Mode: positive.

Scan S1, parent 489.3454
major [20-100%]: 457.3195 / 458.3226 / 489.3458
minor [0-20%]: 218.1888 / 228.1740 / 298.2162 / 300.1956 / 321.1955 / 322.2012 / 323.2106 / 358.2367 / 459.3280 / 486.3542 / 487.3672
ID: Not annotated. Retention time: 755 s.

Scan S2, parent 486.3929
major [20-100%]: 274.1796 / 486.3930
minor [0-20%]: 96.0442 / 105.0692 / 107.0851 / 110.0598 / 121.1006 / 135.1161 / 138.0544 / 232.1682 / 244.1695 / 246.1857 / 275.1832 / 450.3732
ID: Ion formula probably C31H52NO3+. Retention time: 800 s.
Annotated peaks: 486.3930 C31H52NO3+ (precursor); 450.3732 C31H48NO+ (2 H2O lost); 274.1796 C17H24NO2+; 246.1857 C16H24NO+; 244.1695 C16H22NO+; 232.1682 C15H22NO+; 138.0544 C7H8NO2+; 110.0598 C6H8NO+; 107.0851 C8H11+; 105.0692 C8H9+; 96.0442 C5H6NO+

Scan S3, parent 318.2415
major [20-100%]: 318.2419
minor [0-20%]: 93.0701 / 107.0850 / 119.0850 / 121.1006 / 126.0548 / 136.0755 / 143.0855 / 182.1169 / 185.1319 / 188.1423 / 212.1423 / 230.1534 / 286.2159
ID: Ion C20H32NO2+, likely [M+H]+ of C20H31NO2; structure open. Retention time: 788 s.
Annotated peaks: 318.2419 C20H32NO2+ (precursor); 286.2159 C19H28NO+ (CH4O lost); 230.1534 C15H20NO+ (C5H12O lost); 188.1423 C13H18N+ (C7H14O2 lost); 185.1319 C14H17+ (C6H15NO2 lost); 182.1169 C10H16NO2+ (C10H16 lost); 143.0855 C11H11+ (C9H21NO2 lost); 136.0755 C8H10NO+ (C12H22O lost); 126.0548 C6H8NO2+ (C14H24 lost); 119.0850 C9H11+ (C11H21NO2 lost); 107.0850 C8H11+; 93.0701 C7H9+

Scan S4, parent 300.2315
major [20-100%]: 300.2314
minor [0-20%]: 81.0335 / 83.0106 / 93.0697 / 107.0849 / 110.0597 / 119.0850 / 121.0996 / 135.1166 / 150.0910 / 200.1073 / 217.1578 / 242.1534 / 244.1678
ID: Composition C20H30NO+; not identified further. Retention time: 803 s.
Annotated peaks: 300.2314 C20H30NO+ (precursor); 242.1534 C16H20NO+ (C4H10 lost); 217.1578 C15H21O+ (C5H9N lost); 200.1073 C13H14NO+ (C7H16 lost); 150.0910 C9H12NO+ (C11H18 lost); 119.0850 C9H11+ (C11H19NO lost); 110.0597 C6H8NO+ (C14H22 lost); 107.0849 C8H11+ (C12H19NO lost); 93.0697 C7H9+; 81.0335 C5H5O+

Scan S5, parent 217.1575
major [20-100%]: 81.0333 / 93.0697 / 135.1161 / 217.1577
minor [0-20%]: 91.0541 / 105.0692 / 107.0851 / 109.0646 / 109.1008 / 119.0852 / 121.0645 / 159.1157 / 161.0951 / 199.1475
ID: Composition C15H21O+; not identified further. Retention time: 783 s.
Annotated peaks: 217.1577 C15H21O+ (precursor); 199.1475 C15H19+ (H2O lost); 161.0951 C11H13O+ (C4H8 lost); 159.1157 C12H15+ (C3H6O lost); 121.0645 C8H9O+ (C7H12 lost); 119.0852 C9H11+ (C6H10O lost); 109.1008 C8H13+ (C7H8O lost); 109.0646 C7H9O+ (C8H12 lost); 107.0851 C8H11+ (C7H10O lost); 105.0692 C8H9+ (C7H12O lost); 93.0697 C7H9+ (C8H12O lost); 91.0541 C7H7+ (C8H14O lost); 81.0333 C5H5O+ (C10H16 lost)

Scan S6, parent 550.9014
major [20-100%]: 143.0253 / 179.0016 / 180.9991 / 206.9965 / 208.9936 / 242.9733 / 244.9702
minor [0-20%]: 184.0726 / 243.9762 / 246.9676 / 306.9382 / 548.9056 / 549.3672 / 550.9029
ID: Unassigned. Retention time: 787 s.

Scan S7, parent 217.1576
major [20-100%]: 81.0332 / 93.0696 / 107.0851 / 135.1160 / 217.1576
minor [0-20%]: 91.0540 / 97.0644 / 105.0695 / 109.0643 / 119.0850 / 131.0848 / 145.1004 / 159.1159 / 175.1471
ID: Composition C15H21O+; not identified further. Retention time: 764 s.
Annotated peaks: 217.1576 C15H21O+ (precursor); 175.1471 C13H19+ (C2H2O lost); 159.1159 C12H15+ (C3H6O lost); 145.1004 C11H13+ (C4H8O lost); 131.0848 C10H11+ (C5H10O lost); 119.0850 C9H11+ (C6H10O lost); 109.0643 C7H9O+ (C8H12 lost); 107.0851 C8H11+ (C7H10O lost); 105.0695 C8H9+ (C7H12O lost); 97.0644 C6H9O+ (C9H12 lost); 93.0696 C7H9+ (C8H12O lost); 91.0540 C7H7+ (C8H14O lost); 81.0332 C5H5O+ (C10H16 lost)

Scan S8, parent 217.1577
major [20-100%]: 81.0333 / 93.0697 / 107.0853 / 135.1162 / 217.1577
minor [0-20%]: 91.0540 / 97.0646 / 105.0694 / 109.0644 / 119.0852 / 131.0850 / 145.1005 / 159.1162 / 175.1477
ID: Composition C15H21O+; not identified further. Retention time: 805 s.
Annotated peaks: 217.1577 C15H21O+ (precursor); 175.1477 C13H19+ (C2H2O lost); 159.1162 C12H15+ (C3H6O lost); 145.1005 C11H13+ (C4H8O lost); 131.0850 C10H11+ (C5H10O lost); 119.0852 C9H11+ (C6H10O lost); 109.0644 C7H9O+ (C8H12 lost); 107.0853 C8H11+ (C7H10O lost); 105.0694 C8H9+ (C7H12O lost); 97.0646 C6H9O+ (C9H12 lost); 93.0697 C7H9+ (C8H12O lost); 91.0540 C7H7+ (C8H14O lost); 81.0333 C5H5O+ (C10H16 lost)

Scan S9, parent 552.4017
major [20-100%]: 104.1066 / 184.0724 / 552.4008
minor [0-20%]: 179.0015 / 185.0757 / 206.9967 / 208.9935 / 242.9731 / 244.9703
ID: Fragments are those of a lysophosphatidylcholine. Mass fits LPC 20:0, C28H58NO7P, as [M+H]+. Retention time: 792 s.
Annotated peaks: 552.4008 C28H59NO7P+ (precursor); 184.0724 C5H15NO4P+; 104.1066 C5H14NO+

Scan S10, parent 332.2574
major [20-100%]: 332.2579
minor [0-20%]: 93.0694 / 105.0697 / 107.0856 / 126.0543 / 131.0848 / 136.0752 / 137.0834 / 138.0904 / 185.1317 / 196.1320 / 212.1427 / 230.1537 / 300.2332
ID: Ion C21H34NO2+, likely [M+H]+ of C21H33NO2; structure open. Retention time: 789 s.
Annotated peaks: 332.2579 C21H34NO2+ (precursor); 230.1537 C15H20NO+ (C6H14O lost); 196.1320 C11H18NO2+ (C10H16 lost); 185.1317 C14H17+ (C7H17NO2 lost); 138.0904 C8H12NO+ (C13H22O lost); 137.0834 C8H11NO+•; 136.0752 C8H10NO+ (C13H24O lost); 131.0848 C10H11+; 126.0543 C6H8NO2+; 107.0856 C8H11+; 105.0697 C8H9+; 93.0694 C7H9+

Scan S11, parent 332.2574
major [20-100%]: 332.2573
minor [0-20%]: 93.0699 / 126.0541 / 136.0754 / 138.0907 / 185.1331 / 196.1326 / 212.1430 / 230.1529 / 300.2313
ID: Ion C21H34NO2+, likely [M+H]+ of C21H33NO2; structure open. Retention time: 787 s.
Annotated peaks: 332.2573 C21H34NO2+ (precursor); 300.2313 C20H30NO+ (CH4O lost); 230.1529 C15H20NO+ (C6H14O lost); 196.1326 C11H18NO2+ (C10H16 lost); 185.1331 C14H17+ (C7H17NO2 lost); 138.0907 C8H12NO+ (C13H22O lost); 136.0754 C8H10NO+ (C13H24O lost); 126.0541 C6H8NO2+; 93.0699 C7H9+

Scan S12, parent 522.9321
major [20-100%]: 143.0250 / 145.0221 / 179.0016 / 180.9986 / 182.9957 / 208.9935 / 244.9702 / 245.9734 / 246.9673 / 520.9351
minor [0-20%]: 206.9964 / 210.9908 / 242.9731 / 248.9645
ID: No confident match or formula. Retention time: 770 s.

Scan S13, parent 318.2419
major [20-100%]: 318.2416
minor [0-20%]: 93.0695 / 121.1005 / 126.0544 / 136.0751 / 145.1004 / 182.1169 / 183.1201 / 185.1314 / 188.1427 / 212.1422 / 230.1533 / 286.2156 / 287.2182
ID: Ion C20H32NO2+, likely [M+H]+ of C20H31NO2; structure open. Retention time: 792 s.
Annotated peaks: 318.2416 C20H32NO2+ (precursor); 286.2156 C19H28NO+ (CH4O lost); 230.1533 C15H20NO+ (C5H12O lost); 188.1427 C13H18N+ (C7H14O2 lost); 185.1314 C14H17+ (C6H15NO2 lost); 182.1169 C10H16NO2+ (C10H16 lost); 145.1004 C11H13+ (C9H19NO2 lost); 136.0751 C8H10NO+ (C12H22O lost); 126.0544 C6H8NO2+ (C14H24 lost); 93.0695 C7H9+

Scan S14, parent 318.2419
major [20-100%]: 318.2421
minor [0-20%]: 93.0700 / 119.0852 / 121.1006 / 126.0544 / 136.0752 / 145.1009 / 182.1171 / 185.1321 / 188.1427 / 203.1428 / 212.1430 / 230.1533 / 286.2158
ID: Ion C20H32NO2+, likely [M+H]+ of C20H31NO2; structure open. Retention time: 790 s.
Annotated peaks: 318.2421 C20H32NO2+ (precursor); 286.2158 C19H28NO+ (CH4O lost); 230.1533 C15H20NO+ (C5H12O lost); 203.1428 C14H19O+ (C6H13NO lost); 188.1427 C13H18N+ (C7H14O2 lost); 185.1321 C14H17+ (C6H15NO2 lost); 182.1171 C10H16NO2+ (C10H16 lost); 145.1009 C11H13+ (C9H19NO2 lost); 136.0752 C8H10NO+ (C12H22O lost); 126.0544 C6H8NO2+ (C14H24 lost); 119.0852 C9H11+ (C11H21NO2 lost); 93.0700 C7H9+

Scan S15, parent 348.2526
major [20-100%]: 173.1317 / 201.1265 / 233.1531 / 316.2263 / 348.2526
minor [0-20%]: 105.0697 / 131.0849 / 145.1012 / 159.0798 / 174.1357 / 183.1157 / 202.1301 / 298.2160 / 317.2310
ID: Composition C21H34NO3+; not identified further. Retention time: 799 s.
Annotated peaks: 348.2526 C21H34NO3+ (precursor); 316.2263 C20H30NO2+ (CH4O lost); 298.2160 C20H28NO+ (CH6O2 lost); 233.1531 C15H21O2+ (C6H13NO lost); 201.1265 C14H17O+ (C7H17NO2 lost); 183.1157 C14H15+ (C7H19NO3 lost); 173.1317 C13H17+ (C8H17NO3 lost); 159.0798 C11H11O+ (C10H23NO2 lost); 145.1012 C11H13+; 131.0849 C10H11+; 105.0697 C8H9+

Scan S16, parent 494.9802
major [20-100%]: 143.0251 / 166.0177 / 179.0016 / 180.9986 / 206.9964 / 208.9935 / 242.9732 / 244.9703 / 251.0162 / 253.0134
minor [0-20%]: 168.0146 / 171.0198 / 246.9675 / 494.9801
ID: Unassigned. Retention time: 793 s.

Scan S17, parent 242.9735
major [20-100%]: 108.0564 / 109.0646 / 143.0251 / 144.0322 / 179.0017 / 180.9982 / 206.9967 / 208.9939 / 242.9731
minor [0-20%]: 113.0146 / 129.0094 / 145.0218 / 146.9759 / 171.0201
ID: Ion C8H10Cl3O2+, likely [M+H]+ of C8H9Cl3O2; structure open. Retention time: 770 s.
Annotated peaks: 242.9731 C8H10Cl3O2+ (precursor); 206.9967 C8H9Cl2O2+ (HCl lost); 179.0017 C7H9Cl2O+ (CHClO lost); 146.9759 C6H5Cl2+ (C2H5ClO2 lost); 143.0251 C7H8ClO+ (CH2Cl2O lost); 129.0094 C6H6ClO+ (C2H4Cl2O lost); 113.0146 C6H6Cl+ (C2H4Cl2O2 lost); 109.0646 C7H9O+ (CHCl3O lost); 108.0564 C7H8O+•

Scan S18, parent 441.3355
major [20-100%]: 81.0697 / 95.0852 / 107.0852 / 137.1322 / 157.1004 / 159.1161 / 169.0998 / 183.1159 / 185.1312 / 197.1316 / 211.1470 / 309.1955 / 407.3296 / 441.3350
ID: Composition C29H45O3+; not identified further. Class: Steroids and steroid derivatives. Retention time: 757 s.
Annotated peaks: 441.3350 C29H45O3+ (precursor); 211.1470 C16H19+; 197.1316 C15H17+; 185.1312 C14H17+; 183.1159 C14H15+; 159.1161 C12H15+; 157.1004 C12H13+; 137.1322 C10H17+; 107.0852 C8H11+; 95.0852 C7H11+; 81.0697 C6H9+

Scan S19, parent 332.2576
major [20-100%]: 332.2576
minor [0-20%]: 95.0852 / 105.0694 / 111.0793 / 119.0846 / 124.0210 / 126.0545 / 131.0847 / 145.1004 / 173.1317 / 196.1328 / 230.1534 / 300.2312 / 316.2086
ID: Ion C21H34NO2+, likely [M+H]+ of C21H33NO2; structure open. Retention time: 802 s.
Annotated peaks: 332.2576 C21H34NO2+ (precursor); 300.2312 C20H30NO+ (CH4O lost); 230.1534 C15H20NO+ (C6H14O lost); 196.1328 C11H18NO2+ (C10H16 lost); 173.1317 C13H17+ (C8H17NO2 lost); 145.1004 C11H13+ (C10H21NO2 lost); 131.0847 C10H11+; 126.0545 C6H8NO2+; 119.0846 C9H11+; 111.0793 C7H11O+; 105.0694 C8H9+; 95.0852 C7H11+

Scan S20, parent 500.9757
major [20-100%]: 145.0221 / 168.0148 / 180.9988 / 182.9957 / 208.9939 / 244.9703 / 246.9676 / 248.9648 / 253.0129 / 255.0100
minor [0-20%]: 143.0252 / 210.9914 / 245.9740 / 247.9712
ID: Not annotated. Retention time: 794 s.

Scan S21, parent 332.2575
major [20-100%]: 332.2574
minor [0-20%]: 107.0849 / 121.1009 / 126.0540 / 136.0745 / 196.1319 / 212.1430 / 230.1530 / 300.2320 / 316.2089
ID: Composition C21H34NO2+; not identified further. Retention time: 785 s.
Annotated peaks: 332.2574 C21H34NO2+ (precursor); 300.2320 C20H30NO+ (CH4O lost); 230.1530 C15H20NO+ (C6H14O lost); 196.1319 C11H18NO2+ (C10H16 lost); 136.0745 C8H10NO+ (C13H24O lost); 126.0540 C6H8NO2+; 107.0849 C8H11+
Structure candidates for C21H33NO2 [M+H]+, most likely first: CC12CCC(C(=O)NC3CC4CCC3(C)C4(C)C)(CC1=O)C2(C)C 0.12; something else 0.88

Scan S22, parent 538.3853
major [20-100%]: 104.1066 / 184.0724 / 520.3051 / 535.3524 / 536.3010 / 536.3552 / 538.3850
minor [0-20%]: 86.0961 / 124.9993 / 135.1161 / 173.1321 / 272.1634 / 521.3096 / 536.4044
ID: Lipid: LPC 19:0 (C27H56NO7P, [M+H]+). Retention time: 758 s.
Annotated peaks: 538.3850 C27H57NO7P+ (precursor); 272.1634 C17H22NO2+; 184.0724 C5H15NO4P+; 173.1321 C13H17+; 124.9993 C2H6O4P+; 104.1066 C5H14NO+; 86.0961 C5H12N+

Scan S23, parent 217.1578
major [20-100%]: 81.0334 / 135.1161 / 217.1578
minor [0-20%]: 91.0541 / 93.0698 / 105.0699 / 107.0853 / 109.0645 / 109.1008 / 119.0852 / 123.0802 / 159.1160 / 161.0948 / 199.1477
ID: Composition C15H21O+; not identified further. Retention time: 785 s.
Annotated peaks: 217.1578 C15H21O+ (precursor); 199.1477 C15H19+ (H2O lost); 161.0948 C11H13O+ (C4H8 lost); 159.1160 C12H15+ (C3H6O lost); 123.0802 C8H11O+ (C7H10 lost); 119.0852 C9H11+ (C6H10O lost); 109.1008 C8H13+ (C7H8O lost); 109.0645 C7H9O+ (C8H12 lost); 107.0853 C8H11+ (C7H10O lost); 105.0699 C8H9+ (C7H12O lost); 93.0698 C7H9+ (C8H12O lost); 91.0541 C7H7+ (C8H14O lost); 81.0334 C5H5O+ (C10H16 lost)

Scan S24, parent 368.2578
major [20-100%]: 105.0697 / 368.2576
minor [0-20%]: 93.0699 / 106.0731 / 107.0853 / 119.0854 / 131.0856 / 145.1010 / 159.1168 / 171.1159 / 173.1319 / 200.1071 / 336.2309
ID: Composition C24H34NO2+; not identified further. Retention time: 756 s.
Annotated peaks: 368.2576 C24H34NO2+ (precursor); 336.2309 C23H30NO+ (CH4O lost); 200.1071 C13H14NO+ (C11H20O lost); 173.1319 C13H17+ (C11H17NO2 lost); 171.1159 C13H15+ (C11H19NO2 lost); 159.1168 C12H15+; 145.1010 C11H13+; 131.0856 C10H11+; 119.0854 C9H11+; 107.0853 C8H11+; 105.0697 C8H9+; 93.0699 C7H9+

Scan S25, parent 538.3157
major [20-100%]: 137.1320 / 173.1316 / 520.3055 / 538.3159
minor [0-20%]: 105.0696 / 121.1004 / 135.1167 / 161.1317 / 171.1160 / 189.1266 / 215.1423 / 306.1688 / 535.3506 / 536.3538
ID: Ion formula probably C32H44NO6+. Retention time: 804 s.
Annotated peaks: 538.3159 C32H44NO6+ (precursor); 520.3055 C32H42NO5+ (H2O lost); 306.1688 C17H24NO4+; 215.1423 C15H19O+; 189.1266 C13H17O+; 173.1316 C13H17+; 171.1160 C13H15+; 161.1317 C12H17+; 137.1320 C10H17+; 105.0696 C8H9+

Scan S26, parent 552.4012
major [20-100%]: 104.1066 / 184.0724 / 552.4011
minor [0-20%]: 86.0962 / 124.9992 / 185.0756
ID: LPC 20:0, C28H58NO7P, [M+H]+; lysophosphatidylcholine by its class-specific fragments. Retention time: 794 s.
Annotated peaks: 552.4011 C28H59NO7P+ (precursor); 184.0724 C5H15NO4P+; 124.9992 C2H6O4P+; 104.1066 C5H14NO+; 86.0962 C5H12N+

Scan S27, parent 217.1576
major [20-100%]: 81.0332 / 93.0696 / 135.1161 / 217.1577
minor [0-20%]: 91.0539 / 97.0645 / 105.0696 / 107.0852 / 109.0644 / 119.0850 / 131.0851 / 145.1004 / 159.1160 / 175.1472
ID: Composition C15H21O+; not identified further. Retention time: 763 s.
Annotated peaks: 217.1577 C15H21O+ (precursor); 175.1472 C13H19+ (C2H2O lost); 159.1160 C12H15+ (C3H6O lost); 145.1004 C11H13+ (C4H8O lost); 131.0851 C10H11+ (C5H10O lost); 119.0850 C9H11+ (C6H10O lost); 109.0644 C7H9O+ (C8H12 lost); 107.0852 C8H11+ (C7H10O lost); 105.0696 C8H9+ (C7H12O lost); 97.0645 C6H9O+ (C9H12 lost); 93.0696 C7H9+ (C8H12O lost); 91.0539 C7H7+ (C8H14O lost); 81.0332 C5H5O+ (C10H16 lost)

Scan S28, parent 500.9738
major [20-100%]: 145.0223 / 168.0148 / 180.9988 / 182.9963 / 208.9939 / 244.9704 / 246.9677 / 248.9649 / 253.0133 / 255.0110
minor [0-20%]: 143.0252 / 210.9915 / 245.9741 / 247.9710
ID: Unknown. Retention time: 796 s.

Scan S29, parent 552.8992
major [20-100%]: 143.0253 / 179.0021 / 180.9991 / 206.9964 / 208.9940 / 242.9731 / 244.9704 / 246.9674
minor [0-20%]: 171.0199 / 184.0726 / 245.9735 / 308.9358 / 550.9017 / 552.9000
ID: Unknown. Retention time: 789 s.

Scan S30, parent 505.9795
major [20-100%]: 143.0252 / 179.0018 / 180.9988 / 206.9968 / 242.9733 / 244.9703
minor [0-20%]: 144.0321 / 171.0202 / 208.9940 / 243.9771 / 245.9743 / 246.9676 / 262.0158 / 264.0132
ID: Unassigned. Retention time: 802 s.

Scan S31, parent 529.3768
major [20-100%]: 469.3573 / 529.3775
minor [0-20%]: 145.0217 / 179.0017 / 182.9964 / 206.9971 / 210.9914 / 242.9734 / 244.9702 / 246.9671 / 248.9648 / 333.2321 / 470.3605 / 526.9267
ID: Not annotated. Retention time: 786 s.

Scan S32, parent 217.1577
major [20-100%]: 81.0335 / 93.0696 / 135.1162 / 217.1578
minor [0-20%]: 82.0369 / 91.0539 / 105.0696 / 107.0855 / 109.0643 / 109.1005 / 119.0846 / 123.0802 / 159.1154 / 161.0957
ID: Composition C15H21O+; not identified further. Retention time: 781 s.
Annotated peaks: 217.1578 C15H21O+ (precursor); 161.0957 C11H13O+ (C4H8 lost); 123.0802 C8H11O+ (C7H10 lost); 119.0846 C9H11+ (C6H10O lost); 109.1005 C8H13+ (C7H8O lost); 109.0643 C7H9O+ (C8H12 lost); 107.0855 C8H11+ (C7H10O lost); 105.0696 C8H9+ (C7H12O lost); 93.0696 C7H9+ (C8H12O lost); 91.0539 C7H7+ (C8H14O lost); 81.0335 C5H5O+ (C10H16 lost)

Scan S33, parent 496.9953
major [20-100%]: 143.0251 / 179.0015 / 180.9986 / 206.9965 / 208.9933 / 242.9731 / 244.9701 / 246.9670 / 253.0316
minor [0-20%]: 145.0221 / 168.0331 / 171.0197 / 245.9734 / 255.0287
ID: No annotation. Retention time: 766 s.

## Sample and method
Organism: Dysidea (sponge)
Study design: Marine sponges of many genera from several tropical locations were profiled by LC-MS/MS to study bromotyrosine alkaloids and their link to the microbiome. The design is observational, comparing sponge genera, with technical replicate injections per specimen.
Method: C18 reversed phase, positive ESI, Bruker ImpactII Qq-TOF
Extract: dichloromethane-methanol (1:1)
Setting: Solomon Islands
Material: frozen sponge tissue
Project: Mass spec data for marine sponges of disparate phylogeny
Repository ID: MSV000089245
